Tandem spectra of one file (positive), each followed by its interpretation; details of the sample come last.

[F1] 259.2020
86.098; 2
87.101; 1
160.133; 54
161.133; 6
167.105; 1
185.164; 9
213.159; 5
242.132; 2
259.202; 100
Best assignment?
Ion C13H27N2O3+, likely [M+H]+ of C13H26N2O3; structure open. Likely class: Carboxylic acids and derivatives. Confidence 0.95. It comes off at 3.0 min.
Peak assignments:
- 160.133 C8H18NO2+ loss of C5H9NO
- 161.133 C12H17+ loss of CH10N2O3
- 185.164 C10H21N2O+ loss of C3H6O2
- 213.159 C11H21N2O2+ loss of C2H6O
- 259.202 C13H27N2O3+ precursor

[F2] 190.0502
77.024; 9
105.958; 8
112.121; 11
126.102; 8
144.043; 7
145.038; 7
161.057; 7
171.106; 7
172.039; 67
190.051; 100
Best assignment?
Ion C10H8NO3+, likely [M+H]+ of C10H7NO3; structure open. Confidence 0.99. It comes off at 2.8 min.
Candidates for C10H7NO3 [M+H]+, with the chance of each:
- 4-oxo-1H-quinoline-3-carboxylic acid, O=C(O)c1cnc2ccccc2c1O 0.35
- O=C(O)c1cc2ccccc2[nH]c1=O 0.07
- other 0.58
Peak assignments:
- 144.043 C9H6NO+ loss of CH2O2
- 172.039 C10H6NO2+ loss of H2O
- 190.051 C10H8NO3+ precursor

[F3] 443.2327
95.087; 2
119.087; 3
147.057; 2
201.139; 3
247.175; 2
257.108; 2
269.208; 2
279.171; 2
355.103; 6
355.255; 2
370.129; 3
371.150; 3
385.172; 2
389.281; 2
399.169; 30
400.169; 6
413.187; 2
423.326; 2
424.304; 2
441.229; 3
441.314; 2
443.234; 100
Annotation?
The ion is C28H31N2O3+. Likely class: Benzopyrans. Confidence 1.00. It comes off at 5.1 min.
Peak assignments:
- 201.139 C13H17N2+
- 257.108 C18H13N2+
- 279.171 C15H23N2O3+
- 399.169 C25H23N2O3+ loss of C3H8
- 413.187 C26H25N2O3+ loss of C2H6

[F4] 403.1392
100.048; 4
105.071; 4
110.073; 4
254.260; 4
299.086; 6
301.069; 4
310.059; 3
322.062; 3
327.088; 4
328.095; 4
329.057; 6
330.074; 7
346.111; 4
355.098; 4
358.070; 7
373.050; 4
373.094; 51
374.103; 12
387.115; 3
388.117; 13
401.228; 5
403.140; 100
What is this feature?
Ion C21H23O8+, likely [M+H]+ of C21H22O8; structure open. Likely class: Flavonoids. Confidence 0.95. It comes off at 4.7 min.
Candidates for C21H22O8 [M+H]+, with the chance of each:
- Hexamethylquercetagetin, COc1ccc(-c2oc3cc(OC)c(OC)c(OC)c3c(=O)c2OC)cc1OC 0.07
- COc1ccc(OC)c(-c2cc(=O)c3c(OC)c(OC)c(OC)c(OC)c3o2)c1 0.04
- other 0.89
Peak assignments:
- 301.069 C16H13O6+
- 327.088 C18H15O6+ loss of C3H8O2
- 373.094 C19H17O8+ loss of C2H6
- 403.140 C21H23O8+ precursor

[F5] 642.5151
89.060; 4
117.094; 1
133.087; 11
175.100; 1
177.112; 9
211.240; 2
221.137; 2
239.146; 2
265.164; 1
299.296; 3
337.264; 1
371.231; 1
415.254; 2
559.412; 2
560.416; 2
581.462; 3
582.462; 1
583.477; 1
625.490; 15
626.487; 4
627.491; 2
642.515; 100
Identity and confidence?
The ion is C33H72NO10+. Likely class: Organooxygen compounds. Confidence 0.98. It comes off at 7.6 min.
Peak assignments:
- 89.060 C4H9O2+
- 133.087 C6H13O3+
- 177.112 C8H17O4+
- 211.240 C15H31+
- 221.137 C10H21O5+
- 265.164 C12H25O6+
- 299.296 C19H39O2+
- 415.254 C18H39O10+
- 581.462 C31H65O9+ loss of C2H7NO
- 625.490 C33H69O10+ loss of NH3
- 626.487 C32H68NO10+ loss of CH4
- 642.515 C33H72NO10+ precursor

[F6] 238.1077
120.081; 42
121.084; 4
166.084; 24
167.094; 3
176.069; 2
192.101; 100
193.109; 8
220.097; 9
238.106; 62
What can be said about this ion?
The ion is C12H16NO4+. Likely class: Carboxylic acids and derivatives. Confidence 1.00. It comes off at 2.8 min.
Peak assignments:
- 120.081 C8H10N+
- 192.101 C11H14NO2+ loss of CH2O2
- 220.097 C12H14NO3+ loss of H2O
- 238.106 C12H16NO4+ precursor

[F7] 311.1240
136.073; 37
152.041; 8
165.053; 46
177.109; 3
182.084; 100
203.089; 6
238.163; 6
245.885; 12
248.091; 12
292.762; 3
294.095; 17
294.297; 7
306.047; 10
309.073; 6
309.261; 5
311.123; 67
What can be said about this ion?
Best structure, with high confidence: Glutamyltyrosine, NC(CCC(=O)NC(Cc1ccc(O)cc1)C(=O)O)C(=O)O (C14H18N2O6, [M+H]+). Likely class: Carboxylic acids and derivatives. Confidence 0.97. It comes off at 0.8 min.
Candidates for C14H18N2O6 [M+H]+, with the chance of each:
- Glutamyltyrosine, NC(CCC(=O)NC(Cc1ccc(O)cc1)C(=O)O)C(=O)O 0.97
- other 0.03
Peak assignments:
- 165.053 C9H9O3+ (*C(Cc1ccc(O)cc1)C(=O)O)
- 248.091 C13H14NO4+ loss of CH5NO2
- 294.095 C14H16NO6+ loss of NH3
- 311.123 C14H19N2O6+ precursor

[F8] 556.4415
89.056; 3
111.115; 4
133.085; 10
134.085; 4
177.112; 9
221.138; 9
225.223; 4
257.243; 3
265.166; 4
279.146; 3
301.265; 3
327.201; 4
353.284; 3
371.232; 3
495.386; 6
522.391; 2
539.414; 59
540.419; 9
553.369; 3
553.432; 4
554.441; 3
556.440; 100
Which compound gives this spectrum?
Ion C28H62NO9+, likely [M+NH4]+ of C28H58O9; structure open. Likely class: Organooxygen compounds. Confidence 0.93. It comes off at 6.7 min.
Candidates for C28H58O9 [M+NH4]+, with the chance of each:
- Octaethylene glycol monododecyl ether, CCCCCCCCCCCCOCCOCCOCCOCCOCCOCCOCCOCCO 0.46
- other 0.54
Peak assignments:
- 111.115 C8H15+
- 133.085 C6H13O3+
- 177.112 C8H17O4+
- 221.138 C10H21O5+
- 225.223 C15H29O+
- 265.166 C12H25O6+
- 327.201 C14H31O8+
- 495.386 C26H55O8+ loss of C2H7NO
- 539.414 C28H59O9+ loss of NH3
- 556.440 C28H62NO9+ precursor

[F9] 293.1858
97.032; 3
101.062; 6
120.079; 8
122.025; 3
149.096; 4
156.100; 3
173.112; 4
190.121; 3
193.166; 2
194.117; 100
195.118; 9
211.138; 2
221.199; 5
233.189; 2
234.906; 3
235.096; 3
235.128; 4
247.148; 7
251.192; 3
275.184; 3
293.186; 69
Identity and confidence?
Ion C16H25N2O3+, likely [M+H]+ of C16H24N2O3; structure open. Confidence 0.93. It comes off at 3.2 min.
Peak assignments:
- 194.117 C11H16NO2+ loss of C5H9NO
- 293.186 C16H25N2O3+ precursor

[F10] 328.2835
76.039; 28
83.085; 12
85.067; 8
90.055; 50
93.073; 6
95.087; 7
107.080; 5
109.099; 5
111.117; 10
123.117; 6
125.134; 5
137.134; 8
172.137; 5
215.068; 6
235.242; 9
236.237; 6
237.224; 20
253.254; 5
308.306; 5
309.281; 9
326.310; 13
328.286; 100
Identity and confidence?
The ion is C19H38NO3+. Likely class: Carboxylic acids and derivatives. Confidence 0.99. It comes off at 7.0 min.
Candidates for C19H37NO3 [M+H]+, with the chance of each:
- 2-[hexadecanoyl(methyl)amino]acetic acid, CCCCCCCCCCCCCCCC(=O)N(C)CC(=O)O 0.15
- Ala-C16:0, CCCCCCCCCCCCCCCC(=O)NC(C)C(=O)O 0.12
- Margaroylglycine, CCCCCCCCCCCCCCCCC(=O)NCC(=O)O 0.04
- other 0.69
Peak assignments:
- 76.039 C2H6NO2+
- 83.085 C6H11+
- 90.055 C3H8NO2+
- 111.117 C8H15+
- 123.117 C9H15+
- 235.242 C17H31+ loss of C2H7NO3
- 236.237 C16H30N+ loss of C3H8O3
- 253.254 C17H33O+ loss of C2H5NO2
- 328.286 C19H38NO3+ precursor

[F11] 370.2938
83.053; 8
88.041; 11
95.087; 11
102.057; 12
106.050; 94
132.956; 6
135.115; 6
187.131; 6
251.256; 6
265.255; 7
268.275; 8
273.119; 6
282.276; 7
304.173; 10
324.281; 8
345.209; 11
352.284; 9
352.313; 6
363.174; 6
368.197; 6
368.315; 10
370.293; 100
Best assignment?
The ion is C21H40NO4+. Confidence 0.99. It comes off at 6.1 min.
Peak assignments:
- 95.087 C7H11+
- 106.050 C3H8NO3+
- 187.131 C10H19O3+
- 352.284 C21H38NO3+ loss of H2O
- 370.293 C21H40NO4+ precursor

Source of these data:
Organism or sample type: Homo sapiens
Instrument: maXis
Preparation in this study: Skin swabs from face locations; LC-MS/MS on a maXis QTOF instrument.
Material: facial skin swab
Time: day 14, 4 hours after use
Treatment: Colgate facial cleanser
Study: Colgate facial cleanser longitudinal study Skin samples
Tags: Facial cleanser, skin, temporal
Accession: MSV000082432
